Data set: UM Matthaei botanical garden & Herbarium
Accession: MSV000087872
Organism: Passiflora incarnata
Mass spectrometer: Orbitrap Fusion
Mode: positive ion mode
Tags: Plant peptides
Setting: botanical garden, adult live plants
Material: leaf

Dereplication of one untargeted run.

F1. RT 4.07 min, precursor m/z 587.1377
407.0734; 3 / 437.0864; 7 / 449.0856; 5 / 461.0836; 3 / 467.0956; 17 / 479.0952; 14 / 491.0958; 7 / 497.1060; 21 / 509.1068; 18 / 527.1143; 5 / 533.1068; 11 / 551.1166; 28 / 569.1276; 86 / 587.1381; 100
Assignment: Level 3: C26H28O14 | [M+Na]+ | Schaftoside or isomer | O=c1cc(-c2ccc(O)cc2)oc2c(C3OCC(O)C(O)C3O)c(O)c(C3OC(CO)C(O)C(O)C3O)c(O)c12 Ambiguous: Isoschaftoside (O=c1cc(-c2ccc(O)cc2)oc2c(C3OC(CO)C(O)C(O)C3O)c(O)c(C3OCC(O)C(O)C3O)c(O)c12) fits too.

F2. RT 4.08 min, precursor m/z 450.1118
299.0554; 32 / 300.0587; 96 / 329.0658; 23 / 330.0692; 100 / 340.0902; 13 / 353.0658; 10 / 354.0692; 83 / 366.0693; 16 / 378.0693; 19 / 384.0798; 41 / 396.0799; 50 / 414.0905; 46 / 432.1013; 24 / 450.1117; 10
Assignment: Formula only (level 4): C21H13F2N7O3, [M+H]+.

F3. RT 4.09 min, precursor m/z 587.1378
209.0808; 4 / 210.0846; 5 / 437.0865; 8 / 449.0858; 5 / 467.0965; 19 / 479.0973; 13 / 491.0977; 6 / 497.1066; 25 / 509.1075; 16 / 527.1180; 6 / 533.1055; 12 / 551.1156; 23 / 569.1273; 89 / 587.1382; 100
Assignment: Formula C26H28O14, ion [M+Na]+. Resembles Schaftoside (O=c1cc(-c2ccc(O)cc2)oc2c(C3OCC(O)C(O)C3O)c(O)c(C3OC(CO)C(O)C(O)C3O)c(O)c12) but not peak for peak; possibly an isomer. Ambiguous: Isoschaftoside (O=c1cc(-c2ccc(O)cc2)oc2c(C3OC(CO)C(O)C(O)C3O)c(O)c(C3OCC(O)C(O)C3O)c(O)c12) fits too.

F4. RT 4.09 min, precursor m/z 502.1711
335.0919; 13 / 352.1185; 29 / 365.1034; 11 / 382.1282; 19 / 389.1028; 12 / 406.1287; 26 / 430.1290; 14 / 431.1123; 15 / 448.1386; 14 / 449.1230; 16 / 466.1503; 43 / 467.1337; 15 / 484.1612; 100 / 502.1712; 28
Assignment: The ion is C25H28NO10+.

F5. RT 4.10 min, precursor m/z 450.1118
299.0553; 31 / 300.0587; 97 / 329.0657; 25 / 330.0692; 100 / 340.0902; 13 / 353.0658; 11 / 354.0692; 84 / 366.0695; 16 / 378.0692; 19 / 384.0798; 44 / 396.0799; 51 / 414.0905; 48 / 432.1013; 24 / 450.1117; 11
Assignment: Level 4: C21H13F2N7O3 | [M+H]+.

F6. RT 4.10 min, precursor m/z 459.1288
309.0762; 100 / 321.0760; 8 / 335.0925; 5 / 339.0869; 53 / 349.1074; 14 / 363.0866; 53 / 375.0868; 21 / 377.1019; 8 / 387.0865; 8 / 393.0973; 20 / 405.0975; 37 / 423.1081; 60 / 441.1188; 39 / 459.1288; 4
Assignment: The ion is C23H23O10+.

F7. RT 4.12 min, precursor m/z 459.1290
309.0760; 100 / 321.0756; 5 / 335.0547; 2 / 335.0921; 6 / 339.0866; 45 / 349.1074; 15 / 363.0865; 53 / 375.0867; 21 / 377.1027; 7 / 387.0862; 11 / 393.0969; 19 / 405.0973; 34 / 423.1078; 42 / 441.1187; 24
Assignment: C23H23O10+; most likely C23H22O10 as [M+H]+. No structure assigned.

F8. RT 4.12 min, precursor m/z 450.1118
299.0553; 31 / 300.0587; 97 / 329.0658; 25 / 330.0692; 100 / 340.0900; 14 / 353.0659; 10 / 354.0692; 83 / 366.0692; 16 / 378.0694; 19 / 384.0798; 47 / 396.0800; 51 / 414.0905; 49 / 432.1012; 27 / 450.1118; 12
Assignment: Level 4: C21H13F2N7O3 | [M+H]+.

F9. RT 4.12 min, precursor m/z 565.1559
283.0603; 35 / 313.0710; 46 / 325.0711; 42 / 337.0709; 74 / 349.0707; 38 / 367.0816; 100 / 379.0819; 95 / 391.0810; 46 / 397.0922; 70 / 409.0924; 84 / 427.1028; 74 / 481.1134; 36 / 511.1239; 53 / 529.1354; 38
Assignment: [M+H]+ of C26H28O14: Isoschaftoside, O=c1cc(-c2ccc(O)cc2)oc2c(C3OC(CO)C(O)C(O)C3O)c(O)c(C3OCC(O)C(O)C3O)c(O)c12, or an isomer much like it.
Possible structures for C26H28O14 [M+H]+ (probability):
  31% Isoschaftoside, O=c1cc(-c2ccc(O)cc2)oc2c(C3OC(CO)C(O)C(O)C3O)c(O)c(C3OCC(O)C(O)C3O)c(O)c12
  27% Schaftoside, O=c1cc(-c2ccc(O)cc2)oc2c(C3OCC(O)C(O)C3O)c(O)c(C3OC(CO)C(O)C(O)C3O)c(O)c12
  4% Apigenin 6-C-glucoside 8-C-arabinoside, O=c1cc(-c2ccc(O)cc2)oc2c(C3OC(CO)C(O)C3O)c(O)c(C3OC(CO)C(O)C(O)C3O)c(O)c12
  3% O=c1c(C2OCC(O)C(O)C2O)c(-c2ccc(O)cc2)oc2cc(O)c(C3OC(CO)C(O)C(O)C3O)c(O)c12
  35% none of these

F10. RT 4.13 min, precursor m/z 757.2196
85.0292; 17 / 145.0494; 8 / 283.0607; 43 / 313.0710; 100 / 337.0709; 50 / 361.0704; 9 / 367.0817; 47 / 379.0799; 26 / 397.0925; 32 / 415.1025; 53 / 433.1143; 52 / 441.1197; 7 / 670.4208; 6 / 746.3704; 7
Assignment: The ion is C33H41O20+.

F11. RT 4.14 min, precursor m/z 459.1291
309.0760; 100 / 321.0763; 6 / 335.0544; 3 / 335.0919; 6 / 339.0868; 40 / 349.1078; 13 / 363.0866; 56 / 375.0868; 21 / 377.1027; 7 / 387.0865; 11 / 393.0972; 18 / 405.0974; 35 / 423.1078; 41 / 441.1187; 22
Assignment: C23H23O10+; most likely C23H22O10 as [M+H]+. No structure assigned.

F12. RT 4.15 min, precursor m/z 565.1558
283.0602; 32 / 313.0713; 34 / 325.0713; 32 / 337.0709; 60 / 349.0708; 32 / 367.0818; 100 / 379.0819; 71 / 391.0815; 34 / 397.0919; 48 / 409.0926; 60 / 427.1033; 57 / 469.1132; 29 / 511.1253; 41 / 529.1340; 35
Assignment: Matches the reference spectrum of Schaftoside. Formula C26H28O14, ion [M+H]+, structure C(O)C1OC(c2c(O)c(C3OCC(O)C(O)C3O)c3oc(-c4ccc(O)cc4)cc(=O)c3c2O)C(O)C(O)C1O. The isomer Isoschaftoside (O=c1cc(-c2ccc(O)cc2)oc2c(C3OC(CO)C(O)C(O)C3O)c(O)c(C3OCC(O)C(O)C3O)c(O)c12) fits about as well.

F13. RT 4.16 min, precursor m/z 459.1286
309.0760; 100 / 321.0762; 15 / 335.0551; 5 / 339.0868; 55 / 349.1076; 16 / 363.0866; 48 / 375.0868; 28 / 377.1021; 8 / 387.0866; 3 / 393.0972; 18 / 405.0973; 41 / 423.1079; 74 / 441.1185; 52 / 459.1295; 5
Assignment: The ion is C23H23O10+.

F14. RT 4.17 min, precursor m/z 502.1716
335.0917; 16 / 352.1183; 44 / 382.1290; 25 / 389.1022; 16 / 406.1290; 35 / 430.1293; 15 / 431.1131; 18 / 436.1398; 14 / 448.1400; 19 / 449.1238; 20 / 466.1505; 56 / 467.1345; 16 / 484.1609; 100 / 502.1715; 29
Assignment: The ion is C25H28NO10+.

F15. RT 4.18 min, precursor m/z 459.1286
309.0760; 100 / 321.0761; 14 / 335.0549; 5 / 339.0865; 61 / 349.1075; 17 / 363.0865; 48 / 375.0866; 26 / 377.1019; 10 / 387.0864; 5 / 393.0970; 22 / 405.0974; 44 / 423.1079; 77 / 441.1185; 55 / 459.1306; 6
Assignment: The ion is C23H23O10+.

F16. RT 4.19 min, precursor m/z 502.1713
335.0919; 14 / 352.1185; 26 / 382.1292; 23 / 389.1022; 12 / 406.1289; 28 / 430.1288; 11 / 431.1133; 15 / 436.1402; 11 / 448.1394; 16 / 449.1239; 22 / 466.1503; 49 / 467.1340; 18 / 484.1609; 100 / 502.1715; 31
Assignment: The ion is C25H28NO10+.

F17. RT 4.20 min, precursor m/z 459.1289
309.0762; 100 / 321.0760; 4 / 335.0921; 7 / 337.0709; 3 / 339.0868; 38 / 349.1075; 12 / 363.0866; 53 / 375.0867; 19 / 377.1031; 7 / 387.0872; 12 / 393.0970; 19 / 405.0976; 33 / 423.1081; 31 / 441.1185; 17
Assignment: The ion is C23H23O10+.

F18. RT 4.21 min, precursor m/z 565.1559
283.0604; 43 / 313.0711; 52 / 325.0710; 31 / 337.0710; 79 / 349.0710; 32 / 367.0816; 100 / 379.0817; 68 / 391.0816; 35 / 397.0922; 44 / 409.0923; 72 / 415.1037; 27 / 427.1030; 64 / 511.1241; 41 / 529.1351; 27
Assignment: [M+H]+ of C26H28O14: Schaftoside, O=c1cc(-c2ccc(O)cc2)oc2c(C3OCC(O)C(O)C3O)c(O)c(C3OC(CO)C(O)C(O)C3O)c(O)c12, or an isomer much like it.
Possible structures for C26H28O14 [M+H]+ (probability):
  27% Schaftoside, O=c1cc(-c2ccc(O)cc2)oc2c(C3OCC(O)C(O)C3O)c(O)c(C3OC(CO)C(O)C(O)C3O)c(O)c12
  18% Isoschaftoside, O=c1cc(-c2ccc(O)cc2)oc2c(C3OC(CO)C(O)C(O)C3O)c(O)c(C3OCC(O)C(O)C3O)c(O)c12
  4% O=c1c(C2OCC(O)C(O)C2O)c(-c2ccc(O)cc2)oc2cc(O)c(C3OC(CO)C(O)C(O)C3O)c(O)c12
  51% none of these

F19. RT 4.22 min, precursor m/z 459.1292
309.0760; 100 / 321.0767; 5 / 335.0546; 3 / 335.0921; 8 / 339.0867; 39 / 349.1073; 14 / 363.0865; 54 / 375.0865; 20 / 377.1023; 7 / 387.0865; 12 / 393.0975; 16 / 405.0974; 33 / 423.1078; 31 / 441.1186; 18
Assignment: C23H23O10+; most likely C23H22O10 as [M+H]+. No structure assigned.

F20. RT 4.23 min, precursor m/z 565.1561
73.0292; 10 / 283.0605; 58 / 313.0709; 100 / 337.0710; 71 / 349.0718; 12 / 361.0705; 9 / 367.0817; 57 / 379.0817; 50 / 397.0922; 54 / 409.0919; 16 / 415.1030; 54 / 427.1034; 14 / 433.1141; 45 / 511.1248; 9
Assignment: [M+H]+ of C26H28O14: Schaftoside, O=c1cc(-c2ccc(O)cc2)oc2c(C3OCC(O)C(O)C3O)c(O)c(C3OC(CO)C(O)C(O)C3O)c(O)c12, or an isomer much like it.
Possible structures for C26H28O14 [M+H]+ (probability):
  27% Schaftoside, O=c1cc(-c2ccc(O)cc2)oc2c(C3OCC(O)C(O)C3O)c(O)c(C3OC(CO)C(O)C(O)C3O)c(O)c12
  18% Isoschaftoside, O=c1cc(-c2ccc(O)cc2)oc2c(C3OC(CO)C(O)C(O)C3O)c(O)c(C3OCC(O)C(O)C3O)c(O)c12
  4% O=c1c(C2OCC(O)C(O)C2O)c(-c2ccc(O)cc2)oc2cc(O)c(C3OC(CO)C(O)C(O)C3O)c(O)c12
  51% none of these

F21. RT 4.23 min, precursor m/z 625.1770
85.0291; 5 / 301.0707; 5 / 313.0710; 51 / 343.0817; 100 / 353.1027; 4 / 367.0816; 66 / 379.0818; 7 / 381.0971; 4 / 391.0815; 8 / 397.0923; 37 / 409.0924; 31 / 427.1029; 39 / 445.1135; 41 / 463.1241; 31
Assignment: The ion is C28H33O16+.

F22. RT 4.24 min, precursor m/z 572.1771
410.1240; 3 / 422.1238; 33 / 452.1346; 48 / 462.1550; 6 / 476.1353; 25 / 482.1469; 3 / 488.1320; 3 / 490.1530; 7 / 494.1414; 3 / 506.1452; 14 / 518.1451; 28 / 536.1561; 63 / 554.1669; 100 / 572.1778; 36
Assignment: Best ion formula, uncertain: C28H30NO12+.

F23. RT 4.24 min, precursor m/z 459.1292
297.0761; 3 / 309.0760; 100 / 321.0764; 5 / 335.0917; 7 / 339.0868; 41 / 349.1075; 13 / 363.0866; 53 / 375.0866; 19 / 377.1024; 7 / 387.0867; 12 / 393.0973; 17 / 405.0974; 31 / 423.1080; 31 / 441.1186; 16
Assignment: C23H23O10+; most likely C23H22O10 as [M+H]+. No structure assigned.

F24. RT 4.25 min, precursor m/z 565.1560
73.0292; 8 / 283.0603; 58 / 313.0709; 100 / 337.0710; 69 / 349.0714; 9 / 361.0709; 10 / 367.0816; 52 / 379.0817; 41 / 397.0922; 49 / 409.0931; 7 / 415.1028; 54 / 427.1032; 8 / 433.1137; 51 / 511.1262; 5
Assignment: C26H29O14+; most likely C26H28O14 as [M+H]+. No structure assigned.
Possible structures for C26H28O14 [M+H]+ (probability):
  34% O=c1cc(-c2ccc(O)cc2)oc2c(C3OC(CO)C(O)C(O)C3OC3OCC(O)C(O)C3O)c(O)cc(O)c12
  13% Isovitexin 2''-O-arabinoside, O=c1cc(-c2ccc(O)cc2)oc2cc(O)c(C3OC(CO)C(O)C(O)C3OC3OCC(O)C(O)C3O)c(O)c12
  53% none of these

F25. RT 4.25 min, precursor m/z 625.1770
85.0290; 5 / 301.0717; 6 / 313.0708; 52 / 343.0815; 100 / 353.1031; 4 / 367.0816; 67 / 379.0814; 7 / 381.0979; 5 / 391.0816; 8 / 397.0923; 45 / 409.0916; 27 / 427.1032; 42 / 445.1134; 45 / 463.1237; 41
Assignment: The ion is C28H33O16+.

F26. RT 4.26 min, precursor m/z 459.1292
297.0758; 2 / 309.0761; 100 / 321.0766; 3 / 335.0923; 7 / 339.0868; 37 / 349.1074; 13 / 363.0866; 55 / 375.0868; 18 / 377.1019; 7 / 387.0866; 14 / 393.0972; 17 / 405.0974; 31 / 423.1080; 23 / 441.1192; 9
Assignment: C23H23O10+; most likely C23H22O10 as [M+H]+. No structure assigned.

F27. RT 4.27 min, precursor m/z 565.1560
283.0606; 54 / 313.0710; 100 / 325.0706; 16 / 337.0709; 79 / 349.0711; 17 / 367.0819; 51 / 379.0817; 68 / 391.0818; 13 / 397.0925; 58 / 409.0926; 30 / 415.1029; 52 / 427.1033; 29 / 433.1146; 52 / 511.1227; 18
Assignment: [M+H]+ of C26H28O14: Schaftoside, O=c1cc(-c2ccc(O)cc2)oc2c(C3OCC(O)C(O)C3O)c(O)c(C3OC(CO)C(O)C(O)C3O)c(O)c12, or an isomer much like it.
Possible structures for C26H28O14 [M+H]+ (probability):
  27% Schaftoside, O=c1cc(-c2ccc(O)cc2)oc2c(C3OCC(O)C(O)C3O)c(O)c(C3OC(CO)C(O)C(O)C3O)c(O)c12
  18% Isoschaftoside, O=c1cc(-c2ccc(O)cc2)oc2c(C3OC(CO)C(O)C(O)C3O)c(O)c(C3OCC(O)C(O)C3O)c(O)c12
  4% O=c1c(C2OCC(O)C(O)C2O)c(-c2ccc(O)cc2)oc2cc(O)c(C3OC(CO)C(O)C(O)C3O)c(O)c12
  51% none of these

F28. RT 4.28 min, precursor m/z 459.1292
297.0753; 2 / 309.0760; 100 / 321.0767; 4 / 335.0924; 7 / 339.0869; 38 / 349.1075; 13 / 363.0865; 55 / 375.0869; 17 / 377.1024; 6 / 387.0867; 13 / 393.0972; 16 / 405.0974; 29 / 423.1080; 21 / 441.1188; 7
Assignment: C23H23O10+; most likely C23H22O10 as [M+H]+. No structure assigned.

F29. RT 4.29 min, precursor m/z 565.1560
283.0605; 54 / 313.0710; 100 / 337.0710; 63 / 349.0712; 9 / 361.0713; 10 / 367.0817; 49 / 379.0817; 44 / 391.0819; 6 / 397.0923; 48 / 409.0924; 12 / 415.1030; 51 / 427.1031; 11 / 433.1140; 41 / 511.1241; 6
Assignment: C26H29O14+; most likely C26H28O14 as [M+H]+. No structure assigned.
Possible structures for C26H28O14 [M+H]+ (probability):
  34% O=c1cc(-c2ccc(O)cc2)oc2c(C3OC(CO)C(O)C(O)C3OC3OCC(O)C(O)C3O)c(O)cc(O)c12
  13% Isovitexin 2''-O-arabinoside, O=c1cc(-c2ccc(O)cc2)oc2cc(O)c(C3OC(CO)C(O)C(O)C3OC3OCC(O)C(O)C3O)c(O)c12
  53% none of these

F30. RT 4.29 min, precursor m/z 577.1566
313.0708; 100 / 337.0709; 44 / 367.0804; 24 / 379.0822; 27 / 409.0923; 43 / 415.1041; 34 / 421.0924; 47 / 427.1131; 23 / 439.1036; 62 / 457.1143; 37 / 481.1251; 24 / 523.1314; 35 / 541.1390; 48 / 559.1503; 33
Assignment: The ion is C27H29O14+.
